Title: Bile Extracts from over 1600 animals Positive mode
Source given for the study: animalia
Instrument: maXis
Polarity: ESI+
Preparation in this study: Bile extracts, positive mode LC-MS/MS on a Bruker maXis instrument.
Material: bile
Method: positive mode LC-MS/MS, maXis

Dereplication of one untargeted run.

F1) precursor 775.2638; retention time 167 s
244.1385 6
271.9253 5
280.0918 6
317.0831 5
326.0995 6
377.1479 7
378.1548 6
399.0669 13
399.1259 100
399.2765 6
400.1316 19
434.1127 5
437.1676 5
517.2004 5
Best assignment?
Composition C34H40N8NaO12+; not identified further. Class: Pteridines and derivatives.
Peak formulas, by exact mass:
244.1385: C7H19N5NaO3+

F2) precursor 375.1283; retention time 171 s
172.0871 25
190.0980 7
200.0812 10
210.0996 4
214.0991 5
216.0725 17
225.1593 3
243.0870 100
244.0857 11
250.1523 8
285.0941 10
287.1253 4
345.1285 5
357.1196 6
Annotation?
C17H19N4O6+; most likely C17H18N4O6 as [M+H]+. No structure assigned.
Possible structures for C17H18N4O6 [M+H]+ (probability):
Cc1cc2nc3c(=O)[nH]c(=O)nc-3n(CC(O)C(O)C(=O)CO)c2cc1C 27%
Cc1cc2nc3c(=O)[nH]c(=O)nc-3n(CC3OC(O)C(O)C3O)c2cc1C 6%
other 67%
Peak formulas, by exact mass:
172.0871: C10H10N3+
190.0980: C10H12N3O+
200.0812: C11H10N3O+
357.1196: C17H17N4O5+

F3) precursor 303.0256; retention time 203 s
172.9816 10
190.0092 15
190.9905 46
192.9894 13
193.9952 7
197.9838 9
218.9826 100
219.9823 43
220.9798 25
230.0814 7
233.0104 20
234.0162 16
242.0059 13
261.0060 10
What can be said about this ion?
Unknown.

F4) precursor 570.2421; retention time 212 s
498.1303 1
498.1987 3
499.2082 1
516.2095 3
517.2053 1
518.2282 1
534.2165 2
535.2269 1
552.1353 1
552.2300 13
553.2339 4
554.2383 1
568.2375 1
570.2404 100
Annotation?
Formula C31H29F2N7O2 ([M+H]+), rings plus double bonds: 20. No structure assigned.
Peak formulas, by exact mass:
516.2095: C28H26F2N6O2+•
518.2282: C30H28N7O2+
534.2165: C31H27FN6O2+•
535.2269: C31H28FN6O2+
552.2300: C31H28F2N7O+

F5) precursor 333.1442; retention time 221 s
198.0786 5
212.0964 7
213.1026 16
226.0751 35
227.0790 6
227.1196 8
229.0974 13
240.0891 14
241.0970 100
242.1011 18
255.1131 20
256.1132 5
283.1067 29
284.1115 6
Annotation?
C17H21N2O5+; most likely C17H20N2O5 as [M+H]+. No structure assigned.
Peak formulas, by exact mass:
213.1026: C13H13N2O+
229.0974: C13H13N2O2+
240.0891: C14H12N2O2+•
241.0970: C14H13N2O2+
255.1131: C15H15N2O2+
283.1067: C16H15N2O3+

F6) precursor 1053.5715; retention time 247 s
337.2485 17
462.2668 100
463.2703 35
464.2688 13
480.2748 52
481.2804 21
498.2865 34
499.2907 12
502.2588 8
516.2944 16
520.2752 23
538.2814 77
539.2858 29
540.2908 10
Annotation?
Composition C52H90N2NaO14S2+; not identified further. Class: Steroids and steroid derivatives.
Peak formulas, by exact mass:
337.2485: C19H33N2O3+

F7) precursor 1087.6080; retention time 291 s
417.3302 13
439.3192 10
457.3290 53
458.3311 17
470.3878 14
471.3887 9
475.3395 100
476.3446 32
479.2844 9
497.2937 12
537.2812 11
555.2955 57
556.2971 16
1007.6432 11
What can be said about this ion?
Composition C54H96NaO16S2+; not identified further.
Peak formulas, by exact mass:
457.3290: C27H46NaO4+
471.3887: C28H55O3S+
1007.6432: C54H96NaO13S+

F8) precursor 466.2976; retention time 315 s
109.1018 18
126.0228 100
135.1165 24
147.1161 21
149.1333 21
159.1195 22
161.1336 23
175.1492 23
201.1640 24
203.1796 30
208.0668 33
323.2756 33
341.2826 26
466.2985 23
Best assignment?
Composition C26H44NO4S+; not identified further. Class: Steroids and steroid derivatives.
Peak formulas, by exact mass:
109.1018: C8H13+
126.0228: C2H8NO3S+
135.1165: C10H15+
147.1161: C11H15+
149.1333: C11H17+
159.1195: C9H19S+
201.1640: C15H21+
203.1796: C15H23+
323.2756: C21H39S+
341.2826: C24H37O+
466.2985: C26H44NO4S+ (precursor)

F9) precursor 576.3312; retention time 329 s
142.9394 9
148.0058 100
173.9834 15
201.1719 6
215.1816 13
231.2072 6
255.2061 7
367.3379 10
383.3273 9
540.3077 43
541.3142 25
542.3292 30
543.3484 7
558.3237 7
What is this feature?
Composition C30H51NNaO6S+; not identified further.
Peak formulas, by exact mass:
148.0058: C4H6NO3S+
173.9834: C3H5NNaO4S+
367.3379: C24H47S+
383.3273: C25H44NaO+
558.3237: C30H49NNaO5S+

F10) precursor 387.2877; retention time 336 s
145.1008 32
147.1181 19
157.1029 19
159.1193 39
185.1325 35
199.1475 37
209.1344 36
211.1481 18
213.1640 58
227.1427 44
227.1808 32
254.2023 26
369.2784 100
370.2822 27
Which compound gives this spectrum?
Composition C25H39O3+; not identified further. Class: Steroids and steroid derivatives.
Peak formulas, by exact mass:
145.1008: C11H13+
185.1325: C14H17+
199.1475: C15H19+
211.1481: C16H19+
213.1640: C16H21+
227.1427: C16H19O+
254.2023: C19H26+•
369.2784: C25H37O2+

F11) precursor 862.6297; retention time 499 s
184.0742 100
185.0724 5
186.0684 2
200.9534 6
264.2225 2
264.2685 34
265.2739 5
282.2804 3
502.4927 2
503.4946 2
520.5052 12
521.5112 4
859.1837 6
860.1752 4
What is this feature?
Level 3: PC 42:6 | C50H88NO8P | [M+H]+. Only the total of carbons and double bonds is known.
Peak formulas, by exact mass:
184.0742: C5H15NO4P+
264.2685: C18H34N+
